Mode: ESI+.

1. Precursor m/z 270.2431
88.076	999 [C4H10NO+ (loss of C12H22O)]
91.053	61
93.069	54 [C7H9+ (loss of C9H23NO2)]
95.086	229 [C7H11+ (loss of C9H21NO2)]
97.065	96 [C6H9O+ (loss of C10H23NO)]
107.086	98 [C8H11+ (loss of C8H21NO2)]
109.064	148 [C7H9O+ (loss of C9H23NO)]
109.102	181 [C8H13+ (loss of C8H19NO2)]
113.059	80 [C6H9O2+ (loss of C10H23N)]
123.080	83
123.116	57 [C9H15+ (loss of C7H17NO2)]
135.117	58 [C10H15+ (loss of C6H17NO2)]
137.096	54 [C9H13O+ (loss of C7H19NO)]
139.007	49
151.111	57
179.142	54
186.221	57 [C12H28N+ (loss of C4H4O2)]
270.243	324 [C16H32NO2+ precursor]
Call: The ion is C16H32NO2+. Confidence 0.99. RT 7.4 min.

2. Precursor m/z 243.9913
95.086	41
97.065	63
122.007	52 [C6H4NS+ (loss of C3H6OS2)]
123.079	60
134.006	296 [C7H4NS+ (loss of C2H6OS2)]
138.967	75
139.974	999 [C6H4S2+•]
140.977	51
153.977	344 [C6H4NS2+ (loss of C3H6OS)]
162.012	40
165.976	34
166.985	268 [C7H5NS2+•]
171.033	43
175.028	52
197.949	954 [C7H4NS3+ (loss of C2H6O)]
198.952	67
199.944	149
Call: Ion C9H10NOS3+, likely [M+H]+ of C9H9NOS3; structure open. Likely class: Benzothiazoles. Confidence 0.97. RT 7.0 min.
Possible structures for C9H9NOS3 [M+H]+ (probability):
  CCOSSc1nc2ccccc2s1 (in silico), p=0.14
  CCS(=O)N=Cc1cc2cscc2s1, p=0.04
  not listed, p=0.82

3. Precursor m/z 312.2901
70.065	46 [C4H8N+]
71.085	33
85.102	39
88.076	999 [C4H10NO+]
95.085	70 [C7H11+]
109.101	69 [C8H13+]
121.103	35
123.041	34
123.080	54
123.116	38
181.083	41
312.290	586 [C19H38NO2+ precursor]
Call: C19H38NO2+ fits the precursor and fragments; [M+H]+ of C19H37NO2. Structure not assigned. RT 8.5 min.

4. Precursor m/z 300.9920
108.002	35
165.978	999 [C7H4NS2+ (loss of C7H5NS)]
166.983	219
167.975	90
268.011	40
300.992	599 [C14H9N2S3+ precursor]
Call: Ion C14H9N2S3+, likely [M+H]+ of C14H8N2S3; structure open. Confidence 0.96. RT 7.3 min.
Possible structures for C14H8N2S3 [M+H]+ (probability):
  2-(1,3-benzothiazol-2-ylsulfanyl)-1,3-benzothiazole, c1ccc2sc(Sc3nc4ccccc4s3)nc2c1, p=0.33
  1-isothiocyanato-4-(4-isothiocyanatophenyl)sulfanylbenzene, S=C=Nc1ccc(Sc2ccc(N=C=S)cc2)cc1, p=0.06
  not listed, p=0.61

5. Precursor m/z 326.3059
70.065	51
85.101	46 [C6H13+]
88.076	999 [C4H10NO+]
89.079	48
95.085	64 [C7H11+]
109.101	38 [C8H13+]
326.306	633 [C20H40NO2+ precursor]
Call: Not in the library, but it fragments like Ala-C16:0 (CCCCCCCCCCCCCCCC(=O)NC(C)C(=O)O) offset by -1.9793 = +CH2 -O. So [M+H]+ of C20H39NO2. Treat the relationship as a lead only. RT 8.9 min.

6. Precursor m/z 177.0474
91.057	51
109.010	963 [C6H5S+ (loss of C3H4N2)]
110.011	62
117.058	139 [C8H7N+•]
124.021	178 [C6H6NS+ (loss of C3H3N)]
134.002	63
135.013	100 [C7H5NS+•]
136.022	513 [C7H6NS+ (loss of C2H3N)]
137.026	44
139.007	47
144.066	39
148.021	47 [C8H6NS+ (loss of CH3N)]
150.036	937 [C8H8NS+ (loss of HCN)]
151.030	147
152.033	94
157.024	43
175.030	194
177.048	999 [C9H9N2S+ precursor]
Call: The ion is C9H9N2S+. May be an in-source fragment. Confidence 0.93. RT 4.7 min.

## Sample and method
Source given for the study: food metagenome
Mass spectrometer: maXis
Preparation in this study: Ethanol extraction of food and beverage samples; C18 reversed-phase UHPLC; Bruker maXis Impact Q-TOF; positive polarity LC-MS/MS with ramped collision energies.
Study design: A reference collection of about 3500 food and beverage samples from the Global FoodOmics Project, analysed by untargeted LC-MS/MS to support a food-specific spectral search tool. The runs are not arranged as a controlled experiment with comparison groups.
Extract: ethanol
Method: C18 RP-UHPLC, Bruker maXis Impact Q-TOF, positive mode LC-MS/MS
Material: food and beverage
Data set: Global Foodomics dataset 3500
